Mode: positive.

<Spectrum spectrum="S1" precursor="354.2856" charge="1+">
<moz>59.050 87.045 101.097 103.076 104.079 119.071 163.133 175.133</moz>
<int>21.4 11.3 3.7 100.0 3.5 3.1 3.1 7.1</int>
<ion>"C3H7O+" "C4H7O2+" "" "C5H11O2+" "" "" "" "C9H19O3+"</ion>
</Spectrum>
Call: Likely formula C17H36O6 ([M+NH4]+, ion C17H40NO6+). Likely class: Organooxygen compounds. Confidence 0.95. Elutes at 34 s.
Structure candidates for C17H36O6 [M+NH4]+, most likely first: CCCCOCCOCCOCOCCOCCOCCCC (0.42) | not listed (0.58)

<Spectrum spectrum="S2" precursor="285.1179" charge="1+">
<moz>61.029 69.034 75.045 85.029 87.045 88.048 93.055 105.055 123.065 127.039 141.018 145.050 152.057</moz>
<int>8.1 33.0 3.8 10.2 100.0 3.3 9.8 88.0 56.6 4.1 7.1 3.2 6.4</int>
<ion>"C2H5O2+" "C4H5O+" "" "C4H5O2+" "C4H7O2+" "" "C3H9O3+" "C4H9O3+" "C4H11O4+" "C6H7O3+" "C6H5O4+" "" ""</ion>
</Spectrum>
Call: Likely formula C10H20O9 ([M+H]+, ion C10H21O9+). Confidence 0.99. Elutes at 95 s.
Structure candidates for C10H20O9 [M+H]+, most likely first: 1-o-beta-d-mannopyranosyl-d-erythritol, OCC(O)C(O)COC1OC(CO)C(O)C(O)C1O (0.18) | OCC(O)C(CO)OC1OC(CO)C(O)C(O)C1O (0.07) | OCC1OC(OCC(O)(CO)CO)C(O)C(O)C1O (0.05) | not listed (0.70)

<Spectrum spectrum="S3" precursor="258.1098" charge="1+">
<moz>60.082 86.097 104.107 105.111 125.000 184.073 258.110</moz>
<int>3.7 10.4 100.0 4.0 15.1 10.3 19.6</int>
<ion>"C3H10N+" "C5H12N+" "C5H14NO+" "" "C2H6O4P+" "" "C8H21NO6P+ precursor"</ion>
</Spectrum>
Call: Putatively Glycero-3-phosphocholine (C8H21NO6P, [M]+): C[N+](C)(C)CCOP(=O)(O)OCC(O)CO. Compound class: Lipids and lipid-like molecules / Glycerophospholipids. Elutes at 94 s.

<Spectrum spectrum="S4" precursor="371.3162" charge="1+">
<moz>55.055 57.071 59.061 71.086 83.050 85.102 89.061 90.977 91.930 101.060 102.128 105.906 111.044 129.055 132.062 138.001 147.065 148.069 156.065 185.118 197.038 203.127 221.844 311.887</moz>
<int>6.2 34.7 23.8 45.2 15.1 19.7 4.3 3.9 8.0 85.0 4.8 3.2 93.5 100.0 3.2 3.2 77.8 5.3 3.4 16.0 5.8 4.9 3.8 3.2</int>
<ion>"C4H7+" "C4H9+" "" "C5H11+" "C5H7O+" "" "" "" "" "C5H9O2+" "" "" "C6H7O2+" "C6H9O3+" "" "" "C6H11O4+" "" "" "" "" "" "" ""</ion>
</Spectrum>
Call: C22H42O4, [M+H]+: Di(2-ethylhexyl) adipate or an isomer (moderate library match). CCCCC(CC)COC(=O)CCCCC(=O)OCC(CC)CCCC. Compound class: Fatty Acyls. Elutes at 60 s.

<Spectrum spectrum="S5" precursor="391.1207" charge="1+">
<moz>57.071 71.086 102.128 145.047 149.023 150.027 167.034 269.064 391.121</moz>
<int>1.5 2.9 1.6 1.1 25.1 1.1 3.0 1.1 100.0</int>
<ion>"C4H9+" "C5H11+" "" "C4H10NaO4+" "C8H5O3+" "" "C8H7O4+" "C10H14NaO7+" "C14H24NaO11+ precursor"</ion>
</Spectrum>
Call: Likely formula C14H24O11 ([M+Na]+, ion C14H24NaO11+). Another ion of the same compound would help confirm this. Confidence 0.92. Elutes at 96 s.

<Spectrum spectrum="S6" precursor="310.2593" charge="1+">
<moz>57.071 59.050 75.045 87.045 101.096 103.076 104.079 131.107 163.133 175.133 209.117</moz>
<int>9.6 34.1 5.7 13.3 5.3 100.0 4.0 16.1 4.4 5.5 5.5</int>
<ion>"C4H9+" "C3H7O+" "C3H7O2+" "C4H7O2+" "C6H13O+" "C5H11O2+" "" "C7H15O2+" "C8H19O3+" "" ""</ion>
</Spectrum>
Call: Likely formula C15H32O5 ([M+NH4]+, ion C15H36NO5+). Likely class: Organooxygen compounds. Confidence 0.97. Elutes at 76 s.
Structure candidates for C15H32O5 [M+NH4]+, most likely first: CCCCOCCOCCOCOCCOCCCC (in silico) (0.19) | not listed (0.81)

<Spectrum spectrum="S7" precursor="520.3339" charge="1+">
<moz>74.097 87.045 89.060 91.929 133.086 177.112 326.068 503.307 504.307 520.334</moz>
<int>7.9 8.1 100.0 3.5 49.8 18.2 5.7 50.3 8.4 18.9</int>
<ion>"" "C4H7O2+" "C4H9O2+" "" "C6H13O3+" "C8H17O4+" "" "C22H47O12+" "C21H46NO12+" "C22H50NO12+ precursor"</ion>
</Spectrum>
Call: The ion is C22H50NO12+. Likely class: Organooxygen compounds. Confidence 0.98. Elutes at 101 s.

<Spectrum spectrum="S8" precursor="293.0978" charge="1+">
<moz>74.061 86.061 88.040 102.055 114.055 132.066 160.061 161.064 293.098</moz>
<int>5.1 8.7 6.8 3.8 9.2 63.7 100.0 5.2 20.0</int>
<ion>"C3H8NO+" "C4H8NO+" "C3H6NO2+" "C4H8NO2+" "C5H8NO2+" "C5H10NO3+" "C6H10NO4+" "" "C10H17N2O8+ precursor"</ion>
</Spectrum>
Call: Neutral formula C10H16N2O8 ([M+H]+); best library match EDTA, SMILES O=C(O)CN(CCN(CC(=O)O)CC(=O)O)CC(=O)O. Compound class: Carboxylic acids and derivatives. Elutes at 92 s.

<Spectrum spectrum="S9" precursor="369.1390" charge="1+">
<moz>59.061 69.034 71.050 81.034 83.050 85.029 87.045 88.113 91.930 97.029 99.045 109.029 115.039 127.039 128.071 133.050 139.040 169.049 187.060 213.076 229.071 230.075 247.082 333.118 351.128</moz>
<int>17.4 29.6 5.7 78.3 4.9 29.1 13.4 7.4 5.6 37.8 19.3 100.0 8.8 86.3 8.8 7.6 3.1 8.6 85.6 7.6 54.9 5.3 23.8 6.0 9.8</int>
<ion>"" "C4H5O+" "C4H7O+" "C5H5O+" "C5H7O+" "C4H5O2+" "C4H7O2+" "" "" "C5H5O2+" "C5H7O2+" "C6H5O2+" "C5H7O3+" "C6H7O3+" "" "C5H9O4+" "" "C8H9O4+" "C8H11O5+" "" "" "" "C10H15O7+" "C14H21O9+" ""</ion>
</Spectrum>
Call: Likely formula C14H24O11 ([M+H]+, ion C14H25O11+). Confidence 0.99. Elutes at 97 s.

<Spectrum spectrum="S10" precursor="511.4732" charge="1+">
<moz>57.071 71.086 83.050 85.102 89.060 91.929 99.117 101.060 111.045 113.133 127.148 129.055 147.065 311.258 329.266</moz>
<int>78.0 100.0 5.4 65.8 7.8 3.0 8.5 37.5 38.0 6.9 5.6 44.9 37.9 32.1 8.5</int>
<ion>"C4H9+" "C5H11+" "C5H7O+" "C6H13+" "" "" "C7H15+" "C5H9O2+" "C6H7O2+" "C8H17+" "C9H19+" "C6H9O3+" "C6H11O4+" "C19H35O3+" ""</ion>
</Spectrum>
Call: The ion is C32H63O4+. Likely class: Fatty Acyls. Confidence 0.99. Elutes at 72 s.

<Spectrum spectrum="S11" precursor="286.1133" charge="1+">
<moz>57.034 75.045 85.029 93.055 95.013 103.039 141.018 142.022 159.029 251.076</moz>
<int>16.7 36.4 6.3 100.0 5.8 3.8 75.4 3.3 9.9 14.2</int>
<ion>"C3H5O+" "C3H7O2+" "C4H5O2+" "C3H9O3+" "C5H3O2+" "" "C6H5O4+" "" "C6H7O5+" "C9H15O8+"</ion>
</Spectrum>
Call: Likely formula C9H16O9 ([M+NH4]+, ion C9H20NO9+). Confidence 0.97. Elutes at 93 s.

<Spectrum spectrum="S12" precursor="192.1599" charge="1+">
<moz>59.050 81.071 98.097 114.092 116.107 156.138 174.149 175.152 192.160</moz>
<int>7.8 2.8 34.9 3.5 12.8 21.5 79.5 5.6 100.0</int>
<ion>"C3H7O+" "C6H9+" "C6H12N+" "C6H12NO+" "C6H14NO+" "C9H18NO+" "C9H20NO2+" "" "C9H22NO3+ precursor"</ion>
</Spectrum>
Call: Neutral formula C9H21NO3 ([M+H]+); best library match Triisopropanolamine, SMILES CC(O)CN(CC(C)O)CC(C)O. Elutes at 98 s.

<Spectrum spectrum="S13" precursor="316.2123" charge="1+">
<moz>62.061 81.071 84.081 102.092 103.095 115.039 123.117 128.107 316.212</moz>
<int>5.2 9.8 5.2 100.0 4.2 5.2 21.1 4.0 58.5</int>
<ion>"C2H8NO+" "C6H9+" "C5H10N+" "C5H12NO+" "" "C5H7O3+" "C9H15+" "C7H14NO+" "C16H30NO5+ precursor"</ion>
</Spectrum>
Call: Likely formula C16H29NO5 ([M+H]+, ion C16H30NO5+). Confidence 0.91. Elutes at 99 s.
Structure candidates for C16H29NO5 [M+H]+, most likely first: COC(=O)CCC(=O)OCCN1C(C)(C)CC(O)CC1(C)C (0.11) | CC1(C)CC(OC(=O)CCCC(=O)O)CC(C)(C)N1CCO (in silico) (0.03) | COC(=O)CCC(=O)OC1CC(C)(C)N(CCO)C(C)(C)C1 (in silico) (0.03) | not listed (0.83)

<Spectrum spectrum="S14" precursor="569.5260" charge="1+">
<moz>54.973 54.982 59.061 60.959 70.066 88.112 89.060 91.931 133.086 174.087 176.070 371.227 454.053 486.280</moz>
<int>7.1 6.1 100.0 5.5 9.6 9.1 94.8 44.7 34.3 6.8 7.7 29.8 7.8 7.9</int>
<ion>"" "" "C2H7N2+" "" "C4H8N+" "C5H14N+" "" "" "" "" "" "" "" ""</ion>
</Spectrum>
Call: The ion is C34H69N2O4+. Another ion of the same compound would help confirm this. Confidence 0.95. Elutes at 92 s.

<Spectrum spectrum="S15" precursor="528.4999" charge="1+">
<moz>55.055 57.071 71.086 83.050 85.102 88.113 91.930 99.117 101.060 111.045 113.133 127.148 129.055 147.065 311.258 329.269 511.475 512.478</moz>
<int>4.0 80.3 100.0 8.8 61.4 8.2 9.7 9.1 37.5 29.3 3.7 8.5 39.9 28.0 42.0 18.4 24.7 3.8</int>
<ion>"" "C4H9+" "C5H11+" "C5H7O+" "C6H13+" "" "" "C7H15+" "C5H9O2+" "C6H7O2+" "" "C9H19+" "C6H9O3+" "C6H11O4+" "" "C19H37O4+" "C32H63O4+" ""</ion>
</Spectrum>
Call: Likely formula C32H62O4 ([M+NH4]+, ion C32H66NO4+). Likely class: Fatty Acyls. Confidence 0.99. Elutes at 38 s.
Structure candidates for C32H62O4 [M+NH4]+, most likely first: bis(11-methyldodecyl) hexanedioate, CC(C)CCCCCCCCCCOC(=O)CCCCC(=O)OCCCCCCCCCCC(C)C (0.23) | ditridecyl hexanedioate, CCCCCCCCCCCCCOC(=O)CCCCC(=O)OCCCCCCCCCCCCC (0.06) | bis(3-butylnonyl) hexanedioate, CCCCCCC(CCCC)CCOC(=O)CCCCC(=O)OCCC(CCCC)CCCCCC (0.05) | not listed (0.66)

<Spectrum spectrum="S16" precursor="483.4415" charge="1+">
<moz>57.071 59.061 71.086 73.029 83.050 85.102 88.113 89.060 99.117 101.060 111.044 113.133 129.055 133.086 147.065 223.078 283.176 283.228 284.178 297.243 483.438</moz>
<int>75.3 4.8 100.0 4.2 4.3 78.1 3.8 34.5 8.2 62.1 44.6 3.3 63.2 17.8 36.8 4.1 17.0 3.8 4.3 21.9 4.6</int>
<ion>"C4H9+" "" "C5H11+" "C3H5O2+" "C5H7O+" "C6H13+" "" "" "C7H15+" "C5H9O2+" "C6H7O2+" "" "C6H9O3+" "" "C6H11O4+" "" "" "" "" "C18H33O3+" "C30H59O4+ precursor"</ion>
</Spectrum>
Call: Likely formula C30H58O4 ([M+H]+, ion C30H59O4+). Likely class: Fatty Acyls. Confidence 0.97. Elutes at 56 s.
Structure candidates for C30H58O4 [M+H]+, most likely first: bis(10-methylundecyl) hexanedioate, CC(C)CCCCCCCCCOC(=O)CCCCC(=O)OCCCCCCCCCC(C)C (0.24) | didodecyl hexanedioate, CCCCCCCCCCCCOC(=O)CCCCC(=O)OCCCCCCCCCCCC (0.09) | bis(2-ethyldecyl) hexanedioate, CCCCCCCCC(CC)COC(=O)CCCCC(=O)OCC(CC)CCCCCCCC (0.05) | bis(2-butyloctyl) hexanedioate, CCCCCCC(CCCC)COC(=O)CCCCC(=O)OCC(CCCC)CCCCCC (0.04) | not listed (0.58)

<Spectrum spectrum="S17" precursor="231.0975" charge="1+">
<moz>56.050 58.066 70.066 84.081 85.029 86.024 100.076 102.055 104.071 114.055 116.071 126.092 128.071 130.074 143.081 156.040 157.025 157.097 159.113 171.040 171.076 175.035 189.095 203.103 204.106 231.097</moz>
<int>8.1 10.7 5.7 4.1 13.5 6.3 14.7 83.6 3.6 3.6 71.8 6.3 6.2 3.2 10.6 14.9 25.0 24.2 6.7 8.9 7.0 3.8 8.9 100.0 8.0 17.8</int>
<ion>"C3H6N+" "C3H8N+" "C4H8N+" "C5H10N+" "C4H5O2+" "C3H4NO2+" "C5H10NO+" "C4H8NO2+" "" "" "C5H10NO2+" "C7H12NO+" "C6H10NO2+" "" "C6H11N2O2+" "" "C5H5N2O4+" "C7H13N2O2+" "C7H15N2O2+" "C6H7N2O4+" "C7H11N2O3+" "" "" "C8H15N2O4+" "" "C9H15N2O5+ precursor"</ion>
</Spectrum>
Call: Likely formula C9H14N2O5 ([M+H]+, ion C9H15N2O5+). Likely class: Carboxylic acids and derivatives. Confidence 0.94. Elutes at 97 s.

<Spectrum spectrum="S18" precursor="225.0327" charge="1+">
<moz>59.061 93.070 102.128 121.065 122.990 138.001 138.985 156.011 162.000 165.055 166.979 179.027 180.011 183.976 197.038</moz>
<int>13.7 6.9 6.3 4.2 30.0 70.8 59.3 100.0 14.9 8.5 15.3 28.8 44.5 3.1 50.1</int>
<ion>"" "C7H9+" "" "C8H9O+" "" "C6H4NOS+" "" "C6H6NO2S+" "" "C9H9O3+" "" "C8H7N2OS+" "C8H6NO2S+" "" "C8H9N2O2S+"</ion>
</Spectrum>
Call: Formula C9H8N2O3S ([M+H]+), rings plus double bonds: 7. No structure assigned. Elutes at 66 s.

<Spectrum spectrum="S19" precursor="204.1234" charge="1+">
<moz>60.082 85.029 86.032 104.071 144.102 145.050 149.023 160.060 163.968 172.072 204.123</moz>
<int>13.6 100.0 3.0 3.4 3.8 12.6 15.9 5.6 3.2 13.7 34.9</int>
<ion>"C3H10N+" "C4H5O2+" "" "" "C7H14NO2+" "C6H9O4+" "" "" "" "" "C9H18NO4+ precursor"</ion>
</Spectrum>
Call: Tentative: Acetylcarnitine (C9H18NO4, [M]+), CC(=O)OC(CC(=O)O)C[N+](C)(C)C, or a close isomer. Class: Lipids and lipid-like molecules / Fatty Acyls. Elutes at 99 s.

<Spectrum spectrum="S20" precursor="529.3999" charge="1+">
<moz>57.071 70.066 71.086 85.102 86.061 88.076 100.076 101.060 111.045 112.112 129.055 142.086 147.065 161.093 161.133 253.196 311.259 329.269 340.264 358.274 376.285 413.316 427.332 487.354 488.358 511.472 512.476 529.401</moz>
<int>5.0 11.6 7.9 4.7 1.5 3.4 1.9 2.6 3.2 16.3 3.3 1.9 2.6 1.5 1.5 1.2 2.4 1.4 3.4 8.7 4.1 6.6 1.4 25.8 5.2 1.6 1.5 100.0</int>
<ion>"" "C4H8N+" "" "" "C4H8NO+" "C4H10NO+" "C5H10NO+" "" "" "C7H14N+" "" "C7H12NO2+" "" "" "C12H17+" "C19H25+" "" "" "C23H34NO+" "C23H36NO2+" "C23H38NO3+" "C26H41N2O2+" "" "C29H47N2O4+" "" "" "" "C32H53N2O4+ precursor"</ion>
</Spectrum>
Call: Formula C32H53N2O4, ion [M]+. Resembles Rocuronium (C=CC[N+]1(C2CC3C4CCC5CC(O)C(N6CCOCC6)CC5(C)C4CCC3(C)C2OC(C)=O)CCCC1) but not peak for peak; possibly an isomer. Elutes at 97 s.

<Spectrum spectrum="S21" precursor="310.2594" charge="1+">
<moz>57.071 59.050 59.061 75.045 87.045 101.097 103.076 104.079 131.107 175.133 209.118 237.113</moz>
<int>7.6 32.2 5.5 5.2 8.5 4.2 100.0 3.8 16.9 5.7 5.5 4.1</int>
<ion>"C4H9+" "C3H7O+" "" "C3H7O2+" "C4H7O2+" "C6H13O+" "C5H11O2+" "" "C7H15O2+" "" "" ""</ion>
</Spectrum>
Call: Likely formula C15H32O5 ([M+NH4]+, ion C15H36NO5+). Confidence 0.97. Elutes at 40 s.
Structure candidates for C15H32O5 [M+NH4]+, most likely first: CCCCOCCOCCOCOCCOCCCC (in silico) (0.19) | not listed (0.81)

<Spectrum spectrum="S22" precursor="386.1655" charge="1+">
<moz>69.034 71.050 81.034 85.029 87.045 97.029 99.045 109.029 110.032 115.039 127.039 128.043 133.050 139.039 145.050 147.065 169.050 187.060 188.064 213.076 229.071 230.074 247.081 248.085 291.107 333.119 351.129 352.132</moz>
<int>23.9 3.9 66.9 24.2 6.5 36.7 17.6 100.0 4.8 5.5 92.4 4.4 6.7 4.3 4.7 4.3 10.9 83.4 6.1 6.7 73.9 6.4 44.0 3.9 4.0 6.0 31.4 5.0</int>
<ion>"C4H5O+" "" "C5H5O+" "C4H5O2+" "C4H7O2+" "C5H5O2+" "C5H7O2+" "C6H5O2+" "" "C5H7O3+" "C6H7O3+" "" "C5H9O4+" "C7H7O3+" "C6H9O4+" "C6H11O4+" "C8H9O4+" "C8H11O5+" "" "" "" "" "" "" "" "C14H21O9+" "C14H23O10+" ""</ion>
</Spectrum>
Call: Likely formula C14H24O11 ([M+NH4]+, ion C14H28NO11+). Confidence 0.99. Elutes at 97 s.
Structure candidates for C14H24O11 [M+NH4]+, most likely first: CC(=O)OCC1OC(OCC(O)C(O)CO)C(O)C(O)C1OC(C)=O (0.14) | not listed (0.86)

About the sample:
Acquired on: Q-Exactive
Preparation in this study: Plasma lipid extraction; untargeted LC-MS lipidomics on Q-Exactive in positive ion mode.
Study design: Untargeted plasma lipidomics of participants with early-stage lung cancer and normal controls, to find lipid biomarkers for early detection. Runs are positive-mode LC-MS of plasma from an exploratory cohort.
Sample: run type: pooled QC
Project: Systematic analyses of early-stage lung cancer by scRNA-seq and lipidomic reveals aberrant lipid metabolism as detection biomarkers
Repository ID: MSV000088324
